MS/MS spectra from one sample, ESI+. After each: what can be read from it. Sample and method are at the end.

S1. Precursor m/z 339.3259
{"msms": [[85.101,25,"C6H13+"],[97.101,21,"C7H13+"],[139.110,18],[149.132,16,"C11H17+"],[153.127,21,"C10H17O+"],[163.149,18,"C12H19+"],[167.143,27,"C11H19O+"],[171.138,16,"C10H19O2+"],[177.163,23,"C13H21+"],[181.159,20,"C12H21O+"],[195.174,22,"C13H23O+"],[209.190,21,"C14H25O+"],[223.206,16,"C15H27O+"],[303.305,65,"C22H39+"],[304.309,17],[321.315,100,"C22H41O+"],[322.319,21],[339.326,27,"precursor"]]}
Best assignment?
Ion formula C22H43O2+; adduct and structure open. Confidence 1.00. Retention time: 410 s.

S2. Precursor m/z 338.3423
{"msms": [[81.069,9,"C6H9+"],[83.085,15,"C6H11+"],[95.085,8,"C7H11+"],[97.101,16,"C7H13+"],[100.076,7,"C5H10NO+"],[109.100,8],[111.081,8,"C7H11O+"],[111.116,6,"C8H15+"],[114.093,11],[121.100,8],[123.117,8,"C9H15+"],[128.105,6],[135.116,7,"C10H15+"],[142.122,10,"C8H16NO+"],[303.304,15,"C22H39+"],[321.316,31,"C22H41O+"],[322.318,8],[338.342,100,"precursor"]]}
Which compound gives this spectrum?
C22H44NO+; most likely C22H43NO as [M+H]+. No structure assigned. Confidence 0.96. Retention time: 470 s.

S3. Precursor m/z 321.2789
{"msms": [[79.055,9,"C6H7+"],[81.034,8,"C5H5O+"],[81.069,20,"C6H9+"],[87.043,14,"C4H7O2+"],[91.053,6,"C7H7+"],[93.069,8,"C7H9+"],[95.086,18,"C7H11+"],[105.068,4],[107.087,8],[109.101,7,"C8H13+"],[113.059,10,"C6H9O2+"],[119.086,7,"C9H11+"],[121.101,4,"C9H13+"],[123.115,12],[133.101,7,"C10H13+"],[145.102,4,"C11H13+"],[303.270,7],[321.279,100,"precursor"]]}
What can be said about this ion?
Ion formula C21H37O2+; adduct and structure open. Confidence 1.00. Retention time: 350 s.

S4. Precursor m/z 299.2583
{"msms": [[81.071,22,"C6H9+"],[95.085,12,"C7H11+"],[97.101,33,"C7H13+"],[107.084,22],[109.100,24,"C8H13+"],[111.115,18],[123.117,23,"C9H15+"],[125.131,14],[141.127,82,"C9H17O+"],[147.117,15,"C11H15+"],[161.134,10],[179.142,14],[235.243,16,"C17H31+"],[245.226,43,"C18H29+"],[253.252,77,"C17H33O+"],[263.237,42,"C18H31O+"],[281.249,28],[299.257,100,"precursor"]]}
What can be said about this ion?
Ion formula C18H35O3+; adduct and structure open. Class: Fatty Acyls. Confidence 1.00. Retention time: 338 s.

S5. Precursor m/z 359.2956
{"msms": [[81.069,9,"C6H9+"],[107.084,6],[121.100,8],[135.117,9,"C10H15+"],[149.134,10],[163.147,11],[177.161,7],[181.121,7,"C11H17O2+"],[195.137,15,"C12H19O2+"],[203.177,7],[209.154,10,"C13H21O2+"],[223.168,7,"C14H23O2+"],[231.211,7,"C17H27+"],[249.184,12,"C16H25O2+"],[263.202,7],[323.274,10,"C24H35+"],[341.285,14,"C24H37O+"],[359.295,100,"precursor"]]}
What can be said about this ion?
Ion formula C24H39O2+; adduct and structure open. Class: Steroids and steroid derivatives. Confidence 1.00. Retention time: 304 s.

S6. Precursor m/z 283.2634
{"msms": [[83.086,25,"C6H11+"],[85.102,16],[95.085,15,"C7H11+"],[97.102,19],[109.101,16,"C8H13+"],[125.096,14,"C8H13O+"],[135.117,23,"C10H15+"],[149.132,18,"C11H17+"],[163.148,25],[167.143,20,"C11H19O+"],[177.164,22],[181.160,20],[191.180,19],[195.174,18,"C13H23O+"],[247.242,100,"C18H31+"],[248.247,23],[265.253,75,"C18H33O+"],[266.257,16]]}
Identity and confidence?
Ion formula C18H35O2+; adduct and structure open. Confidence 1.00. Retention time: 327 s.

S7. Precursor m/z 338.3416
{"msms": [[81.070,4,"C6H9+"],[83.086,7,"C6H11+"],[95.085,5,"C7H11+"],[97.101,7,"C7H13+"],[100.075,4,"C5H10NO+"],[109.101,3,"C8H13+"],[111.116,5,"C8H15+"],[114.091,6,"C6H12NO+"],[121.101,3,"C9H13+"],[128.107,5,"C7H14NO+"],[135.116,4,"C10H15+"],[142.122,4,"C8H16NO+"],[156.137,4],[170.154,3,"C10H20NO+"],[303.305,12,"C22H39+"],[321.316,21,"C22H41O+"],[322.318,6],[338.341,100,"precursor"]]}
Which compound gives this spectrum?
C22H43NO, seen as [M+H]+: FA 22:1 amide. Retention time: 468 s.

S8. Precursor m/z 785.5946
{"msms": [[117.072,4],[133.104,5],[147.118,7],[149.132,7,"C11H17+"],[161.136,11],[182.121,4],[187.142,5],[201.161,11],[215.177,6],[220.183,4],[243.210,16,"C18H27+"],[261.185,9,"C17H25O2+"],[262.186,6],[301.216,4,"C20H29O2+"],[357.279,100,"C24H37O2+"],[358.287,16,"C24H38O2+•"],[375.289,12,"C24H39O3+"],[376.297,7]]}
Identity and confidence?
Ion formula C48H81O8+; adduct and structure open. Class: Steroids and steroid derivatives. Confidence 0.98. Retention time: 228 s.

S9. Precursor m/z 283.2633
{"msms": [[83.086,18,"C6H11+"],[97.098,12],[121.101,31,"C9H13+"],[149.132,14,"C11H17+"],[163.148,48],[167.144,41,"C11H19O+"],[171.138,15,"C10H19O2+"],[177.167,17],[181.158,20,"C12H21O+"],[191.179,25],[195.174,22,"C13H23O+"],[199.168,12,"C12H23O2+"],[213.185,16,"C13H25O2+"],[247.243,100,"C18H31+"],[248.245,23],[265.254,76],[266.258,15],[283.261,17,"precursor"]]}
Identity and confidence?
Ion formula C18H35O2+; adduct and structure open. Confidence 1.00. Retention time: 419 s.

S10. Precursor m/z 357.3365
{"msms": [[81.070,50,"C6H9+"],[83.085,76,"C6H11+"],[85.101,77,"C6H13+"],[95.086,34,"C7H11+"],[97.100,71,"C7H13+"],[109.101,47,"C8H13+"],[111.080,39,"C7H11O+"],[121.102,69,"C9H13+"],[125.096,52,"C8H13O+"],[135.115,62],[139.112,65,"C9H15O+"],[149.131,38],[153.127,42,"C10H17O+"],[163.147,36,"C12H19+"],[167.142,47,"C11H19O+"],[181.158,50,"C12H21O+"],[303.305,98,"C22H39+"],[321.316,100,"C22H41O+"]]}
What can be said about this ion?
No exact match. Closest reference: 16-hydroxypalmitic acid, O=C(O)CCCCCCCCCCCCCCCO ([M+H]+ 273.2424), shifted by +84.0939 (+C6H12). (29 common, 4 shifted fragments) Formula C22H44O3, [M+H]+. The link is tentative. Retention time: 410 s.

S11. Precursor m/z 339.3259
{"msms": [[81.071,45,"C6H9+"],[83.085,46,"C6H11+"],[85.101,46,"C6H13+"],[95.086,42,"C7H11+"],[97.064,30,"C6H9O+"],[97.101,53,"C7H13+"],[111.116,34,"C8H15+"],[121.100,31,"C9H13+"],[125.098,30],[135.118,37,"C10H15+"],[139.112,43,"C9H15O+"],[153.130,33],[163.147,31,"C12H19+"],[177.163,35,"C13H21+"],[181.158,29,"C12H21O+"],[303.301,47],[321.315,100,"C22H41O+"],[322.320,30]]}
Annotation?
Ion formula C22H43O2+; adduct and structure open. Confidence 1.00. Retention time: 409 s.

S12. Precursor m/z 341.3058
{"msms": [[81.070,21,"C6H9+"],[87.044,13,"C4H7O2+"],[95.085,28,"C7H11+"],[107.087,10],[109.101,23,"C8H13+"],[121.101,28,"C9H13+"],[133.102,13,"C10H13+"],[135.117,21,"C10H15+"],[137.133,11,"C10H17+"],[149.132,11,"C11H17+"],[175.148,17,"C13H19+"],[191.178,10],[205.193,12],[287.274,66,"C21H35+"],[288.278,16],[305.285,31],[323.294,100,"C21H39O2+"],[324.299,20]]}
Annotation?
C21H41O3+; most likely C21H40O3 as [M+H]+. No structure assigned. Confidence 0.97. Retention time: 340 s.
Ranked candidates for C21H40O3 [M+H]+: henicosa-12,15-diene-1,2,4-triol, CCCCCC=CCC=CCCCCCCCC(O)CC(O)CO: 0.27; henicosa-12,15-diene-1,2,3-triol, CCCCCC=CCC=CCCCCCCCCC(O)C(O)CO: 0.05; none of these: 0.68

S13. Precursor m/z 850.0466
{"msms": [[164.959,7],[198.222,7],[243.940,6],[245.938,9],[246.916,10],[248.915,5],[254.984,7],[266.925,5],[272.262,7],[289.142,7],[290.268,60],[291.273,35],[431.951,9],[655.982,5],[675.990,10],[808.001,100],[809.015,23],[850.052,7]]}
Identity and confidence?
No annotation. Retention time: 225 s.

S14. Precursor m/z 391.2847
{"msms": [[133.103,4],[145.100,9],[149.134,4],[159.117,4],[201.164,5,"C15H21+"],[215.178,8,"C16H23+"],[245.154,6,"C16H21O2+"],[309.258,69,"C23H33+"],[310.262,15],[327.268,4,"C23H35O+"],[337.253,20,"C24H33O+"],[338.255,4],[355.263,100,"C24H35O2+"],[356.269,23],[357.269,4],[373.274,81,"C24H37O3+"],[374.275,21],[391.286,17,"precursor"]]}
Which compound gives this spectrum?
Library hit: 12-Ketolithocholic acid; C24H38O4; [M+H]+; CC(CCC(=O)O)C1CCC2C3CCC4CC(O)CCC4(C)C3CC(=O)C12C. Retention time: 232 s.

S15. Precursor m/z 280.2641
{"msms": [[81.072,8],[83.083,9],[97.066,7],[109.099,14],[121.103,8],[123.081,8,"C8H11O+"],[156.137,8,"C9H18NO+"],[161.133,9],[163.147,10],[165.163,16,"C12H21+"],[175.151,8],[189.162,9],[222.240,8],[245.227,39,"C18H29+"],[246.231,10],[263.236,100,"C18H31O+"],[264.243,15],[280.264,98,"precursor"]]}
Which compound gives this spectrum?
Ion formula C18H34NO+; adduct and structure open. Confidence 0.99. Retention time: 349 s.

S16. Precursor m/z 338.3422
{"msms": [[81.070,3,"C6H9+"],[83.086,4,"C6H11+"],[95.086,3,"C7H11+"],[97.101,5,"C7H13+"],[100.074,3],[111.117,4,"C8H15+"],[114.091,3,"C6H12NO+"],[156.139,2,"C9H18NO+"],[170.154,3,"C10H20NO+"],[198.186,3,"C12H24NO+"],[212.200,3,"C13H26NO+"],[226.217,3,"C14H28NO+"],[240.233,3,"C15H30NO+"],[303.305,12,"C22H39+"],[304.309,2],[321.316,24,"C22H41O+"],[322.320,5],[338.342,100,"precursor"]]}
Best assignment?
FA 22:1 amide, C22H43NO, [M+H]+ (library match). Class: fatty acid amide. Retention time: 469 s.

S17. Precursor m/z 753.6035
{"msms": [[95.085,5,"C7H11+"],[109.101,4,"C8H13+"],[121.100,9,"C9H13+"],[135.117,12,"C10H15+"],[149.132,13,"C11H17+"],[163.147,10],[177.164,6,"C13H21+"],[181.123,5],[191.181,4],[195.139,10,"C12H19O2+"],[209.153,5,"C13H21O2+"],[223.167,5],[249.185,5,"C16H25O2+"],[263.200,7,"C17H27O2+"],[323.273,8,"C24H35+"],[341.285,13,"C24H37O+"],[359.295,100,"C24H39O2+"],[360.298,22]]}
What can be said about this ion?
Ion formula C48H81O6+; adduct and structure open. Class: Steroids and steroid derivatives. Confidence 1.00. Retention time: 311 s.

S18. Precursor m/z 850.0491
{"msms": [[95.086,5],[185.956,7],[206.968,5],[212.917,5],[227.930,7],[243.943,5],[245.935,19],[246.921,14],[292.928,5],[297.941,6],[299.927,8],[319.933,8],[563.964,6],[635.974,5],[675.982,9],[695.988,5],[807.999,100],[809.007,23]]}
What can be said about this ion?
Unknown. Retention time: 221 s.

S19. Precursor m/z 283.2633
{"msms": [[83.085,16,"C6H11+"],[97.102,12,"C7H13+"],[153.127,11,"C10H17O+"],[163.149,18],[167.144,23],[177.162,16],[181.159,17,"C12H21O+"],[185.154,17,"C11H21O2+"],[191.180,13],[195.176,14],[199.168,13,"C12H23O2+"],[205.196,8,"C15H25+"],[209.190,9,"C14H25O+"],[247.242,76,"C18H31+"],[248.246,22],[265.252,100,"C18H33O+"],[266.256,19],[283.262,32,"precursor"]]}
Which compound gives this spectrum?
Ion formula C18H35O2+; adduct and structure open. Confidence 1.00. Retention time: 328 s.

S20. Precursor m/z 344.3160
{"msms": [[81.076,3],[89.059,3],[104.071,54,"C4H10NO2+"],[109.099,3],[131.086,3,"C10H11+"],[133.069,4],[135.042,3],[157.052,3],[163.073,5],[207.172,3],[240.270,3],[267.197,3],[316.286,8,"C18H38NO3+"],[317.245,3],[324.399,3],[342.153,11],[342.302,17],[344.315,100,"precursor"]]}
Annotation?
Ion formula C20H42NO3+; adduct and structure open. Confidence 0.98. Retention time: 293 s.

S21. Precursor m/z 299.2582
{"msms": [[81.069,8,"C6H9+"],[83.086,11,"C6H11+"],[95.086,7,"C7H11+"],[97.101,11,"C7H13+"],[111.115,8],[123.116,10,"C9H15+"],[141.127,36,"C9H17O+"],[165.128,9],[179.144,8],[179.180,9,"C13H23+"],[235.243,7,"C17H31+"],[245.226,25,"C18H29+"],[253.252,54,"C17H33O+"],[254.257,11],[263.236,28,"C18H31O+"],[264.241,8],[281.246,32,"C18H33O2+"],[299.259,100,"precursor"]]}
What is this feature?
Ion formula C18H35O3+; adduct and structure open. Class: Fatty Acyls. Confidence 1.00. Retention time: 339 s.

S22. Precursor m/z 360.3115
{"msms": [[86.061,15,"C4H8NO+"],[87.044,5,"C4H7O2+"],[95.075,6],[104.071,100,"C4H10NO2+"],[122.055,4],[122.082,98],[123.043,4],[132.094,5],[149.068,6],[187.966,5],[238.258,4],[256.217,5],[269.268,5],[299.251,6],[342.301,96,"C20H40NO3+"],[343.309,16],[358.167,4],[360.311,51,"precursor"]]}
Best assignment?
C20H42NO4+; most likely C20H41NO4 as [M+H]+. No structure assigned. Class: Fatty Acyls. Confidence 0.97. Retention time: 335 s.
Ranked candidates for C20H41NO4 [M+H]+: [2-amino-3-hydroxy-2-(hydroxymethyl)propyl] hexadecanoate, CCCCCCCCCCCCCCCC(=O)OCC(N)(CO)CO: 0.43; [bis(2-hydroxyethyl)amino] hexadecanoate, CCCCCCCCCCCCCCCC(=O)ON(CCO)CCO: 0.27; none of these: 0.30

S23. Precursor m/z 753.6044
{"msms": [[81.069,5,"C6H9+"],[95.085,5,"C7H11+"],[135.117,6,"C10H15+"],[137.132,3],[149.133,8,"C11H17+"],[151.146,3],[163.148,7,"C12H19+"],[177.162,4],[195.139,5],[217.197,3],[245.229,4],[263.201,4],[277.218,3],[323.275,6,"C24H35+"],[341.280,12],[359.295,100,"C24H39O2+"],[360.299,26],[361.301,4]]}
Best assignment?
Ion formula C48H81O6+; adduct and structure open. Class: Steroids and steroid derivatives. Confidence 1.00. Retention time: 310 s.

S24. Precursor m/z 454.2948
{"msms": [[95.087,2],[155.010,2],[216.060,4],[229.045,2],[282.280,5,"C18H36NO+"],[313.275,100,"C19H37O3+"],[314.284,7],[393.238,11,"C19H38O6P+"],[394.240,2],[438.285,2],[454.293,15,"precursor"]]}
What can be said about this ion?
LPE 16:0, C21H44NO7P, [M+H]+; lysophosphatidylethanolamine by its class-specific fragments. Retention time: 283 s.

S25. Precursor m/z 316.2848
{"msms": [[104.070,56,"C4H10NO2+"],[149.062,15],[161.131,6,"C12H17+"],[163.152,7],[189.004,4],[190.979,5],[212.240,5],[228.005,3],[237.220,6,"C16H29O+"],[257.136,4],[257.225,5],[283.238,4],[314.264,16],[316.286,100,"precursor"]]}
Which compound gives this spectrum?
Ion formula C18H38NO3+; adduct and structure open. Confidence 0.92. Retention time: 249 s.

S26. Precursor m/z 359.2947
{"msms": [[81.069,6,"C6H9+"],[93.069,4,"C7H9+"],[95.085,11,"C7H11+"],[109.100,9,"C8H13+"],[121.100,7,"C9H13+"],[135.117,17,"C10H15+"],[149.133,14,"C11H17+"],[163.148,16,"C12H19+"],[177.163,9,"C13H21+"],[181.123,7,"C11H17O2+"],[191.180,5,"C14H23+"],[195.138,17,"C12H19O2+"],[209.155,11],[249.186,14,"C16H25O2+"],[263.202,8],[323.274,12,"C24H35+"],[341.284,14,"C24H37O+"],[359.295,100,"precursor"]]}
Annotation?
Ion formula C24H39O2+; adduct and structure open. Class: Steroids and steroid derivatives. Confidence 1.00. Retention time: 312 s.

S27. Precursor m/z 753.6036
{"msms": [[81.070,4],[95.085,7,"C7H11+"],[109.100,4],[121.102,5],[135.117,12,"C10H15+"],[149.133,12,"C11H17+"],[163.147,10,"C12H19+"],[169.124,4],[177.163,6,"C13H21+"],[195.137,9,"C12H19O2+"],[209.155,6],[249.186,6,"C16H25O2+"],[263.201,4,"C17H27O2+"],[323.274,7,"C24H35+"],[341.284,15,"C24H37O+"],[342.289,3],[359.296,100,"C24H39O2+"],[360.298,26]]}
Identity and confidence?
Ion formula C48H81O6+; adduct and structure open. Class: Steroids and steroid derivatives. Confidence 1.00. Retention time: 312 s.

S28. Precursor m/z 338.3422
{"msms": [[83.086,2,"C6H11+"],[95.085,2,"C7H11+"],[97.101,3,"C7H13+"],[111.117,2,"C8H15+"],[114.091,2,"C6H12NO+"],[128.106,2,"C7H14NO+"],[170.153,2,"C10H20NO+"],[198.187,3],[212.201,3,"C13H26NO+"],[226.218,2],[240.232,2,"C15H30NO+"],[254.248,3,"C16H32NO+"],[268.264,2,"C17H34NO+"],[282.280,2,"C18H36NO+"],[303.304,9,"C22H39+"],[321.316,21,"C22H41O+"],[322.319,4],[338.342,100,"precursor"]]}
Annotation?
C22H44NO+; most likely C22H43NO as [M+H]+. No structure assigned. Confidence 0.99. Retention time: 470 s.

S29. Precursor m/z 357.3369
{"msms": [[85.101,27,"C6H13+"],[135.118,15],[139.111,16,"C9H15O+"],[149.133,16,"C11H17+"],[153.127,19,"C10H17O+"],[163.148,16,"C12H19+"],[167.143,20,"C11H19O+"],[177.163,18,"C13H21+"],[181.159,24,"C12H21O+"],[185.153,16,"C11H21O2+"],[191.180,18,"C14H23+"],[199.170,17,"C12H23O2+"],[209.190,21],[223.205,19],[303.305,68,"C22H39+"],[321.316,100,"C22H41O+"],[322.319,24],[339.326,30,"C22H43O2+"]]}
Which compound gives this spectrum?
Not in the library, but it fragments like FA 22:1 offset by +18.0106 = +H2O. 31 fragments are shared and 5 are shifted. Ion formula C22H45O3+. The link is tentative. Retention time: 412 s.
